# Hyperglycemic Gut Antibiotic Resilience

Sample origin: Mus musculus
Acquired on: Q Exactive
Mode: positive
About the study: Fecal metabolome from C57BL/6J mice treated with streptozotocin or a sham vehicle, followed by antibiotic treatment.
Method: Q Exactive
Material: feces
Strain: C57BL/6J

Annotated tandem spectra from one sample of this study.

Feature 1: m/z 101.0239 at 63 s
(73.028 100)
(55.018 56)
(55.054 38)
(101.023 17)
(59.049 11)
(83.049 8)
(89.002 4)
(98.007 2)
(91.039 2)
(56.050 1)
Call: Ion formula C4H5O3+; adduct and structure open.
Fragment ions: 101.023: C4H5O3+ (precursor); 73.028: C3H5O2+ (CO lost); 55.018: C3H3O+ (CH2O2 lost)
Ranked candidates for C4H6O4 [M+H-H2O]+: Succinic acid, O=C(O)CCC(=O)O 30%; Methylmalonic acid, CC(C(=O)O)C(=O)O 6%; none of these 64%

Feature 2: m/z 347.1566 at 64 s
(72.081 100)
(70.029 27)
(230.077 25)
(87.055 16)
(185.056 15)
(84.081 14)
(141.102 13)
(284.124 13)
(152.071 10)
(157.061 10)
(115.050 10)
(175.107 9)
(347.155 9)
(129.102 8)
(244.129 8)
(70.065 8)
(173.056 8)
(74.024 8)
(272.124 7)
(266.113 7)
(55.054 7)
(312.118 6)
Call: Ion C13H23N4O7+, likely [M+H]+ of C13H22N4O7; structure open.
Fragment ions: 347.155: C13H23N4O7+ (precursor); 312.118: C13H18N3O6+ (H2O + NH3 lost); 284.124: C12H18N3O5+ (CH5NO2 lost); 272.124: C11H18N3O5+ (C2H5NO2 lost); 266.113: C12H16N3O4+ (CH7NO3 lost); 244.129: C10H18N3O4+; 230.077: C8H12N3O5+; 185.056: C7H9N2O4+; 175.107: C7H15N2O3+; 173.056: C6H9N2O4+; 157.061: C6H9N2O3+; 152.071: C8H10NO2+; 141.102: C7H13N2O+; 129.102: C6H13N2O+; 115.050: C4H7N2O2+; 87.055: C3H7N2O+; 84.081: C5H10N+; 74.024: C2H4NO2+; 72.081: C4H10N+; 70.065: C4H8N+; 70.029: C3H4NO+; 55.054: C4H7+

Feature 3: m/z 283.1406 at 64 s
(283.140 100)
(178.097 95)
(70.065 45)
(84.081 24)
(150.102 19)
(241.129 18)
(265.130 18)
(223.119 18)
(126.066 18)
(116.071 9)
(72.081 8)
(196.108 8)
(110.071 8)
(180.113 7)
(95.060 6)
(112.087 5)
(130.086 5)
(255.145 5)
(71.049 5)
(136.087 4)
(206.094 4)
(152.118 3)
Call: Ion formula probably C12H19N4O4+.
Fragment ions: 283.140: C12H19N4O4+ (precursor); 265.130: C12H17N4O3+ (H2O lost); 255.145: C11H19N4O3+ (CO lost); 241.129: C10H17N4O3+ (C2H2O lost); 223.119: C10H15N4O2+ (C2H4O2 lost); 196.108: C9H14N3O2+ (C3H5NO2 lost); 180.113: C9H14N3O+; 178.097: C9H12N3O+; 150.102: C8H12N3+; 136.087: C7H10N3+; 130.086: C6H12NO2+; 126.066: C5H8N3O+; 116.071: C5H10NO2+; 112.087: C5H10N3+; 110.071: C5H8N3+; 95.060: C5H7N2+; 84.081: C5H10N+; 72.081: C4H10N+; 71.049: C4H7O+; 70.065: C4H8N+
